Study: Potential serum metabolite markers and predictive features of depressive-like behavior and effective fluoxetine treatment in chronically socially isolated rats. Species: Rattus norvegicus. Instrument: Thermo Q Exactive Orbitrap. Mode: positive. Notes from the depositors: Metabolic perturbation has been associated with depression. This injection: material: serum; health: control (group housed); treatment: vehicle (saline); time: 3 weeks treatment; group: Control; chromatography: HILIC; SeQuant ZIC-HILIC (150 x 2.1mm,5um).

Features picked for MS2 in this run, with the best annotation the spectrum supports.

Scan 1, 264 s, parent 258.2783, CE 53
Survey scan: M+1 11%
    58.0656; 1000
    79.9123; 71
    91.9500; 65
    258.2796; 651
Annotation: The ion is C16H36NO+.
Peak formulas, by exact mass: 58.0656: C3H8N+; 258.2796: C16H36NO+ precursor

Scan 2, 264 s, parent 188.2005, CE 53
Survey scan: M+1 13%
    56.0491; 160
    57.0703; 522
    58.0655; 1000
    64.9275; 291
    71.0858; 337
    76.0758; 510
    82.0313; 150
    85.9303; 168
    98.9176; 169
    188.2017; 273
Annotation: Likely formula C11H25NO ([M+H]+, ion C11H26NO+). Likely class: Organonitrogen compounds.
Peak formulas, by exact mass: 56.0491: C3H6N+; 57.0703: C4H9+; 58.0655: C3H8N+; 71.0858: C5H11+; 76.0758: C3H10NO+; 188.2017: C11H26NO+ precursor

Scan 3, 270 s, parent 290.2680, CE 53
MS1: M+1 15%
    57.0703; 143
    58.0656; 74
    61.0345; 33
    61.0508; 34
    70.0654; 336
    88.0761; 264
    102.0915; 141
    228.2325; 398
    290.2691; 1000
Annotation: The ion is C16H36NO3+. Likely class: Organonitrogen compounds.
Peak formulas, by exact mass: 57.0703: C4H9+; 58.0656: C3H8N+; 70.0654: C4H8N+; 88.0761: C4H10NO+; 102.0915: C5H12NO+; 228.2325: C14H30NO+ loss of C2H6O2; 290.2691: C16H36NO3+ precursor

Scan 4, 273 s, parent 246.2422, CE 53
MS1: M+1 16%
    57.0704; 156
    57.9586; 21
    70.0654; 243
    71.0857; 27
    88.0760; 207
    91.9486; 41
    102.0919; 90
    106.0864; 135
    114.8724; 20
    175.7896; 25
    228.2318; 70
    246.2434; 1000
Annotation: The ion is C14H32NO2+.
Peak formulas, by exact mass: 57.0704: C4H9+; 71.0857: C5H11+; 246.2434: C14H32NO2+ precursor

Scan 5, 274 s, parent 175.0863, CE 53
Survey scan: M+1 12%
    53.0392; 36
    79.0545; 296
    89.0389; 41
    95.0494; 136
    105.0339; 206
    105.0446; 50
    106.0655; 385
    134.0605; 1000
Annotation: The ion is C10H11N2O+.
Peak formulas, by exact mass: 79.0545: C6H7+ loss of C4H4N2O; 89.0389: C7H5+ loss of C3H6N2O; 95.0494: C6H7O+ loss of C4H4N2; 105.0339: C7H5O+ loss of C3H6N2; 105.0446: C6H5N2+ loss of C4H6O; 106.0655: C7H8N+ loss of C3H3NO; 134.0605: C8H8NO+ loss of C2H3N

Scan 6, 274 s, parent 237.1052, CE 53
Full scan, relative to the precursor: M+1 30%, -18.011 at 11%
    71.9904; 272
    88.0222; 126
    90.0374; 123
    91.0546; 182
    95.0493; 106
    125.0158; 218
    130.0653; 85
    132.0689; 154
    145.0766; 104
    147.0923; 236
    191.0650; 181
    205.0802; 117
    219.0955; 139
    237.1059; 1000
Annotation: Likely formula C12H16N2OS ([M+H]+, ion C12H17N2OS+). Likely class: Benzene and substituted derivatives.
Peak formulas, by exact mass: 71.9904: C2H2NS+; 88.0222: C3H6NS+; 90.0374: C3H8NS+; 91.0546: C7H7+; 95.0493: C6H7O+; 130.0653: C9H8N+; 132.0689: C8H8N2+•; 145.0766: C9H9N2+ loss of C3H8OS; 147.0923: C9H11N2+ loss of C3H6OS; 191.0650: C10H11N2S+ loss of C2H6O; 205.0802: C11H13N2S+ loss of CH4O; 219.0955: C12H15N2S+ loss of H2O; 237.1059: C12H17N2OS+ precursor
Chance of each structure for C12H16N2OS [M+H]+: 4-(5,6-dihydro-4H-1,3-thiazin-2-ylamino)-3,5-dimethylphenol, Cc1cc(O)cc(C)c1NC1=NCCCS1 (28%); Cc1cccc(CO)c1NC1=NCCCS1 (in silico) (6%); none of these (66%)

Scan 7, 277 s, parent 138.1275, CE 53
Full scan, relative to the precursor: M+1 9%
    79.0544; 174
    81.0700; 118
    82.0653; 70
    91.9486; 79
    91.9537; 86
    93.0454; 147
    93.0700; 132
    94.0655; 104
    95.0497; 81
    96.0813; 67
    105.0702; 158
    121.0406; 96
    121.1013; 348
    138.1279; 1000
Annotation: The ion is C9H16N+.
Peak formulas, by exact mass: 79.0544: C6H7+ loss of C3H9N; 81.0700: C6H9+ loss of C3H7N; 82.0653: C5H8N+ loss of C4H8; 93.0700: C7H9+ loss of C2H7N; 94.0655: C6H8N+ loss of C3H8; 96.0813: C6H10N+ loss of C3H6; 121.1013: C9H13+ loss of NH3; 138.1279: C9H16N+ precursor

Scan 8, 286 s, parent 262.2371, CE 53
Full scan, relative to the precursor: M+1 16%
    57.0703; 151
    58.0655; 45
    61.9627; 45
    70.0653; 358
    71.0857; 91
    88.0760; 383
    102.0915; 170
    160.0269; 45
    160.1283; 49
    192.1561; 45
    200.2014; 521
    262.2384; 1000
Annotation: The ion is C14H32NO3+. Likely class: Organonitrogen compounds.
Peak formulas, by exact mass: 57.0703: C4H9+; 58.0655: C3H8N+; 70.0653: C4H8N+; 71.0857: C5H11+; 88.0760: C4H10NO+; 102.0915: C5H12NO+; 200.2014: C12H26NO+ loss of C2H6O2; 262.2384: C14H32NO3+ precursor

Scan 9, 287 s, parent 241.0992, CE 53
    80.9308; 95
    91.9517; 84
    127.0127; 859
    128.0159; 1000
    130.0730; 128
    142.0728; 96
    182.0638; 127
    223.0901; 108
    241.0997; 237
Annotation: No annotation.

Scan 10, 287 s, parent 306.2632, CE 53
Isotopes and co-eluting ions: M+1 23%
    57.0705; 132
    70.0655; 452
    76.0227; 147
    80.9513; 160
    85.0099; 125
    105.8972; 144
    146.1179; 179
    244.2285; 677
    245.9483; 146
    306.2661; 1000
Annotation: Likely formula C16H35NO4 ([M+H]+, ion C16H36NO4+).
Peak formulas, by exact mass: 57.0705: C4H9+; 70.0655: C4H8N+; 146.1179: C7H16NO2+; 244.2285: C14H30NO2+ loss of C2H6O2; 306.2661: C16H36NO4+ precursor
Chance of each structure for C16H35NO4 [M+H]+: 2-[2-[2-(2-hydroxyethoxy)ethyl-octylamino]ethoxy]ethanol, CCCCCCCCN(CCOCCO)CCOCCO (48%); none of these (52%)

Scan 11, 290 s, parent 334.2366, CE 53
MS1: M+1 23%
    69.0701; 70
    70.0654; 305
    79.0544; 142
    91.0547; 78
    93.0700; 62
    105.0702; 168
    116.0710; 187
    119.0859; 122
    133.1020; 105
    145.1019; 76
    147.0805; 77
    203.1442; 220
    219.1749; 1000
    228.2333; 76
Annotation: Best ion formula, uncertain: C20H32NO3+.
Peak formulas, by exact mass: 69.0701: C5H9+; 70.0654: C4H8N+; 79.0544: C6H7+; 91.0547: C7H7+; 93.0700: C7H9+; 105.0702: C8H9+; 116.0710: C5H10NO2+; 119.0859: C9H11+; 133.1020: C10H13+; 145.1019: C11H13+; 147.0805: C10H11O+; 203.1442: C14H19O+; 219.1749: C15H23O+

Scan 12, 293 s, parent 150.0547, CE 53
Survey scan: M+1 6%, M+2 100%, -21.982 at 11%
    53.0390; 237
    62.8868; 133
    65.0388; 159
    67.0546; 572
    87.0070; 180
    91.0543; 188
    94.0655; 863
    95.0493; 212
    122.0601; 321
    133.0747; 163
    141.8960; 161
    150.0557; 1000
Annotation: The ion is C8H8NO2+.
Peak formulas, by exact mass: 53.0390: C4H5+ loss of C4H3NO2; 65.0388: C5H5+ loss of C3H3NO2; 67.0546: C5H7+ loss of C3HNO2; 91.0543: C7H7+ loss of CHNO2; 94.0655: C6H8N+ loss of C2O2; 95.0493: C6H7O+ loss of C2HNO; 122.0601: C7H8NO+ loss of CO; 150.0557: C8H8NO2+ precursor

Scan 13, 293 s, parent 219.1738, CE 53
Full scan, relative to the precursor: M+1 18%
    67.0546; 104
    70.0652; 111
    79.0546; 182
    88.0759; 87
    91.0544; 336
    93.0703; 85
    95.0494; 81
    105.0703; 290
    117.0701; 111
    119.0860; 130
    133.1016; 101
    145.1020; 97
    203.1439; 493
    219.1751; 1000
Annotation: Level 4: C15H23O+. Co-elutes with 11, which gives this ion as a fragment: possibly formed in the source.
Peak formulas, by exact mass: 67.0546: C5H7+; 79.0546: C6H7+; 91.0544: C7H7+; 93.0703: C7H9+; 95.0494: C6H7O+; 105.0703: C8H9+; 117.0701: C9H9+; 119.0860: C9H11+; 133.1016: C10H13+ loss of C5H10O; 145.1020: C11H13+ loss of C4H10O; 203.1439: C14H19O+ loss of CH4; 219.1751: C15H23O+ precursor

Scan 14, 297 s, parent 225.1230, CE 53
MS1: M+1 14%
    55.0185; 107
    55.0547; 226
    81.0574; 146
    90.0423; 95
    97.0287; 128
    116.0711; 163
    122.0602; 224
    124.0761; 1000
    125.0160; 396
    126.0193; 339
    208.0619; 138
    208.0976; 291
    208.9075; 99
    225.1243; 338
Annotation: The ion is C11H17N2O3+.
Peak formulas, by exact mass: 55.0185: C3H3O+; 55.0547: C4H7+; 97.0287: C5H5O2+; 116.0711: C5H10NO2+; 122.0602: C7H8NO+; 124.0761: C7H10NO+; 126.0193: C5H4NO3+ loss of C6H13N; 208.0976: C11H14NO3+ loss of NH3; 225.1243: C11H17N2O3+ precursor

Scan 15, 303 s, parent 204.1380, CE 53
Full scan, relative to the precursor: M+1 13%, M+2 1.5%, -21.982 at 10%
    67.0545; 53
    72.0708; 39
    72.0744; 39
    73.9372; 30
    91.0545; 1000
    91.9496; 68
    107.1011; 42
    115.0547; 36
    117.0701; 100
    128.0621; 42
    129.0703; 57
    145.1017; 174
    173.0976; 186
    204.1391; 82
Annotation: The ion is C13H18NO+.
Peak formulas, by exact mass: 67.0545: C5H7+; 91.0545: C7H7+; 117.0701: C9H9+ loss of C4H9NO; 129.0703: C10H9+ loss of C3H9NO; 145.1017: C11H13+ loss of C2H5NO; 173.0976: C12H13O+ loss of CH5N; 204.1391: C13H18NO+ precursor

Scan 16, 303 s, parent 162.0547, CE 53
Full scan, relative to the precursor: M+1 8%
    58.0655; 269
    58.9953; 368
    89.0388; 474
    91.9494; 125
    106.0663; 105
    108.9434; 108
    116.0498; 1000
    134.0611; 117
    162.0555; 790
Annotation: Likely formula C9H7NO2 ([M+H]+, ion C9H8NO2+).
Peak formulas, by exact mass: 89.0388: C7H5+ loss of C2H3NO2; 106.0663: C7H8N+ loss of C2O2; 116.0498: C8H6N+ loss of CH2O2; 134.0611: C8H8NO+ loss of CO; 162.0555: C9H8NO2+ precursor
Chance of each structure for C9H7NO2 [M+H]+: 2,8-Quinolinediol, O=c1ccc2cccc(O)c2[nH]1 (16%); 2,4-Quinolinediol, Oc1cc(O)c2ccccc2n1 (6%); 3-hydroxy-1H-quinolin-2-one, O=c1[nH]c2ccccc2cc1O (5%); none of these (73%)

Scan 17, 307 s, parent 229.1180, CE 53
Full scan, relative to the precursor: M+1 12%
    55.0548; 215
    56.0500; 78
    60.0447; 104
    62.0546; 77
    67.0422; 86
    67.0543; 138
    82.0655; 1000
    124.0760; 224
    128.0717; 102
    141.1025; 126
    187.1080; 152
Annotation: The ion is C10H17N2O4+. Likely class: Carboxylic acids and derivatives.
Peak formulas, by exact mass: 55.0548: C4H7+; 56.0500: C3H6N+; 60.0447: C2H6NO+; 67.0543: C5H7+; 82.0655: C5H8N+; 124.0760: C7H10NO+; 128.0717: C6H10NO2+; 141.1025: C7H13N2O+ loss of C3H4O3; 187.1080: C8H15N2O3+ loss of C2H2O

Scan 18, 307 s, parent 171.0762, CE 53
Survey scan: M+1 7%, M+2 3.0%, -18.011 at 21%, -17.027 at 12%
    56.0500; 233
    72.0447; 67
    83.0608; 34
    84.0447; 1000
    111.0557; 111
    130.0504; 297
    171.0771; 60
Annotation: The ion is C7H11N2O3+. Likely class: Carboxylic acids and derivatives.
Peak formulas, by exact mass: 56.0500: C3H6N+; 72.0447: C3H6NO+ loss of C4H5NO2; 84.0447: C4H6NO+ loss of C3H5NO2; 111.0557: C5H7N2O+ loss of C2H4O2; 130.0504: C5H8NO3+ loss of C2H3N; 171.0771: C7H11N2O3+ precursor
Chance of each structure for C7H12N2O4 [M+H-H2O]+: Aceglutamide, CC(=O)NC(CCC(N)=O)C(=O)O (30%); none of these (70%)

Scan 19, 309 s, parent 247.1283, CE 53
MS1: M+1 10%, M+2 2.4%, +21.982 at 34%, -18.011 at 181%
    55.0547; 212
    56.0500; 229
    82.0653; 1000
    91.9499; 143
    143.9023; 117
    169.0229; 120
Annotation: Likely formula C10H18N2O5 ([M+H]+, ion C10H19N2O5+). Likely class: Carboxylic acids and derivatives.
Peak formulas, by exact mass: 55.0547: C4H7+; 56.0500: C3H6N+; 82.0653: C5H8N+

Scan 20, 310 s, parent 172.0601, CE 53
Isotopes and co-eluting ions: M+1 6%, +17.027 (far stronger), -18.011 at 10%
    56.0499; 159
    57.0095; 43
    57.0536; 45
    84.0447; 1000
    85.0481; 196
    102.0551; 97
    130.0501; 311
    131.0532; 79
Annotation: The ion is C7H10NO4+.
Peak formulas, by exact mass: 56.0499: C3H6N+; 84.0447: C4H6NO+ loss of C3H4O3; 102.0551: C4H8NO2+ loss of C3H2O2; 130.0501: C5H8NO3+ loss of C2H2O
Chance of each structure: 1-acetyl-5-oxopyrrolidine-2-carboxylic acid, CC(=O)N1C(=O)CCC1C(=O)O as [M+H]+ (12%); N-acetyl-dl-glutamic acid, CC(=O)NC(CCC(=O)O)C(=O)O as [M+H-H2O]+ (3%); none of these (85%)

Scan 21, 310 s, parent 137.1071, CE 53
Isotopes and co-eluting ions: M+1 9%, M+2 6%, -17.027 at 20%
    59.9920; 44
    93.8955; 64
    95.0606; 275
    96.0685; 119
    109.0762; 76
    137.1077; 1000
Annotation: The ion is C8H13N2+.
Peak formulas, by exact mass: 95.0606: C5H7N2+ loss of C3H6; 109.0762: C6H9N2+ loss of C2H4; 137.1077: C8H13N2+ precursor
Chance of each structure: 2-Methyl-3-propylpyrazine, CCCc1nccnc1C as [M+H]+ (24%); 3-methyl-1-propan-2-ylpyrazin-1-ium, Cc1c[n+](C(C)C)ccn1 as [M]+ (6%); none of these (70%)

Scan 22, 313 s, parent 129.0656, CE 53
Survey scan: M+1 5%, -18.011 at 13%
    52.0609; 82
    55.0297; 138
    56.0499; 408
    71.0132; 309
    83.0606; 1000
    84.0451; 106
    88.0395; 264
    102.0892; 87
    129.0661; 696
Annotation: The ion is C5H9N2O2+. Likely class: Carboxylic acids and derivatives.
Peak formulas, by exact mass: 55.0297: C2H3N2+ loss of C3H6O2; 56.0499: C3H6N+ loss of C2H3NO2; 71.0132: C3H3O2+ loss of C2H6N2; 83.0606: C4H7N2+ loss of CH2O2; 84.0451: C4H6NO+ loss of CH3NO; 88.0395: C3H6NO2+ loss of C2H3N; 129.0661: C5H9N2O2+ precursor

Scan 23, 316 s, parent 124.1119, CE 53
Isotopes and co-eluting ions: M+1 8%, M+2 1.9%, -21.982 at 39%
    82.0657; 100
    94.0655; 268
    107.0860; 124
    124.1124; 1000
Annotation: The ion is C8H14N+.
Peak formulas, by exact mass: 82.0657: C5H8N+ loss of C3H6; 94.0655: C6H8N+ loss of C2H6; 107.0860: C8H11+ loss of NH3; 124.1124: C8H14N+ precursor

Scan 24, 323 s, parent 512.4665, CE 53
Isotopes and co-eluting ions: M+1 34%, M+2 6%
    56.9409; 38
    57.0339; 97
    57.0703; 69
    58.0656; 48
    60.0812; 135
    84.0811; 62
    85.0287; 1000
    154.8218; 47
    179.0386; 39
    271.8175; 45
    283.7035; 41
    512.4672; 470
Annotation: The ion is C31H62NO4+. Likely class: Fatty Acyls.
Peak formulas, by exact mass: 57.0339: C3H5O+; 57.0703: C4H9+; 58.0656: C3H8N+; 60.0812: C3H10N+; 84.0811: C5H10N+; 85.0287: C4H5O2+; 512.4672: C31H62NO4+ precursor

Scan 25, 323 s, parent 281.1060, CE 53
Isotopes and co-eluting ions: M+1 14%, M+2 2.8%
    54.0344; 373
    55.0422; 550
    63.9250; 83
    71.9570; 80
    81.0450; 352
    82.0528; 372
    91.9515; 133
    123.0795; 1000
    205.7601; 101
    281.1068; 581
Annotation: Best ion formula, uncertain: C12H17N4O2S+.
Peak formulas, by exact mass: 54.0344: C3H4N+; 81.0450: C4H5N2+; 123.0795: C6H9N3+•; 281.1068: C12H17N4O2S+ precursor

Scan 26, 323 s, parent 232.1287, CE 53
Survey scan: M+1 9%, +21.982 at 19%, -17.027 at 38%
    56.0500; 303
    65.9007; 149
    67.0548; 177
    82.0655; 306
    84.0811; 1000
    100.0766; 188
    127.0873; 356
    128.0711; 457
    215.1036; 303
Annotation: Likely formula C9H17N3O4 ([M+H]+, ion C9H18N3O4+).
Peak formulas, by exact mass: 56.0500: C3H6N+; 67.0548: C5H7+; 82.0655: C5H8N+; 84.0811: C5H10N+; 100.0766: C5H10NO+; 127.0873: C6H11N2O+; 128.0711: C6H10NO2+; 215.1036: C9H15N2O4+ loss of NH3
Chance of each structure: N-acetylhomocitrulline, CC(=O)NC(CCCCNC(N)=O)C(=O)O as [M+H]+ (35%); N6-[(2-Propynyloxy)carbonyl]-lysine, C#COC(=O)NCCCCC(N)C(=O)O as [M+NH4]+ (3%); none of these (62%)

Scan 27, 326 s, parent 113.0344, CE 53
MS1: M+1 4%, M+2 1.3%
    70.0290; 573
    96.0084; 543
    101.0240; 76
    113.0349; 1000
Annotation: Likely formula C4H4N2O2 ([M+H]+, ion C4H5N2O2+).
Peak formulas, by exact mass: 70.0290: C3H4NO+ loss of HNCO; 96.0084: C4H2NO2+ loss of NH3; 113.0349: C4H5N2O2+ precursor
Chance of each structure for C4H4N2O2 [M+H]+: Uracil, O=c1cc[nH]c(=O)[nH]1 (34%); 5H-pyrimidine-2,4-dione, O=C1CC=NC(=O)N1 (3%); none of these (63%)

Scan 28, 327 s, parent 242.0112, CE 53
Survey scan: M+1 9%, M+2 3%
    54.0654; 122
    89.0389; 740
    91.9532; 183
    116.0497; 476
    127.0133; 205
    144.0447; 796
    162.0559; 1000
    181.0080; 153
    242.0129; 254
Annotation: Likely formula C9H7NO5S ([M+H]+, ion C9H8NO5S+).
Peak formulas, by exact mass: 89.0389: C7H5+; 116.0497: C8H6N+; 144.0447: C9H6NO+ loss of H2O4S; 162.0559: C9H8NO2+ loss of SO3; 242.0129: C9H8NO5S+ precursor
Chance of each structure for C9H7NO5S [M+H]+: 2,8-Quinolinediol 2-sulfate, O=S(=O)(O)Oc1ccc2cccc(O)c2n1 (7%); O=S(=O)(O)Oc1cc(O)c2ccccc2n1 (in silico) (4%); none of these (89%)

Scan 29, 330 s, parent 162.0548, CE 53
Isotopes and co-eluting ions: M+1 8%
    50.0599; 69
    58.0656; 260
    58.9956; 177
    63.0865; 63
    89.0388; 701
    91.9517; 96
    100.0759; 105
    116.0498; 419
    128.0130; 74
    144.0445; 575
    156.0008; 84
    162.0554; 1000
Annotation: The ion is C9H8NO2+.
Peak formulas, by exact mass: 89.0388: C7H5+ loss of C2H3NO2; 116.0498: C8H6N+ loss of CH2O2; 144.0445: C9H6NO+ loss of H2O; 162.0554: C9H8NO2+ precursor

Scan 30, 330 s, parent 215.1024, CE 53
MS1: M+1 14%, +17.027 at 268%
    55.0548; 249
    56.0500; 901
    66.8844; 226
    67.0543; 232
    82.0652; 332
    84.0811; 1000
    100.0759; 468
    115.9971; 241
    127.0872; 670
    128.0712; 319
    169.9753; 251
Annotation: The ion is C9H15N2O4+.
Peak formulas, by exact mass: 55.0548: C4H7+; 56.0500: C3H6N+; 67.0543: C5H7+; 82.0652: C5H8N+; 84.0811: C5H10N+; 100.0759: C5H10NO+; 127.0872: C6H11N2O+ loss of C3H4O3; 128.0712: C6H10NO2+ loss of C3H5NO2
